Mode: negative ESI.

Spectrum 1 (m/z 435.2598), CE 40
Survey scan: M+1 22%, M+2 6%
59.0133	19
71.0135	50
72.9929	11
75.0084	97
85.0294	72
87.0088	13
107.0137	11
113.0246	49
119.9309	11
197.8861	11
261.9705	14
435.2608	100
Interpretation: The ion is C21H39O9-. (p = 0.90). Retention 9.8 min.
Peak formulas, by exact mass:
- 435.2608 = C21H39O9- precursor
- 113.0246 = C5H5O3-
- 87.0088 = C3H3O3-
- 85.0294 = C4H5O2-
- 75.0084 = C2H3O3-
- 72.9929 = C2HO3-
- 71.0135 = C3H3O2-
- 59.0133 = C2H3O2-

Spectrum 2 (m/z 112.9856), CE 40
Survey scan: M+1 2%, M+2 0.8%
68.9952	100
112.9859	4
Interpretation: The ion is C2F3O2-. Possibly formed in the source. (p = 0.97). Retention 9.9 min.
Peak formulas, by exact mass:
- 112.9859 = C2F3O2- precursor
- 68.9952 = CF3- loss of CO2

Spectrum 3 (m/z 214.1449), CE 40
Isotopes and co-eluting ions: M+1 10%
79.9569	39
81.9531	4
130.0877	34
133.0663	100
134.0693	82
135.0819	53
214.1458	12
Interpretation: Ion C11H20NO3-, likely [M-H]- of C11H21NO3; structure open. (p = 0.95). Retention 9.9 min.
Peak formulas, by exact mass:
- 214.1458 = C11H20NO3- precursor
- 135.0819 = C9H11O- loss of C2H9NO2
- 133.0663 = C9H9O- loss of C2H11NO2
- 130.0877 = C6H12NO2- loss of C5H8O

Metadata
Source: Canis lupus familiaris
MS platform: Thermo Q Exactive Orbitrap
Material: serum
This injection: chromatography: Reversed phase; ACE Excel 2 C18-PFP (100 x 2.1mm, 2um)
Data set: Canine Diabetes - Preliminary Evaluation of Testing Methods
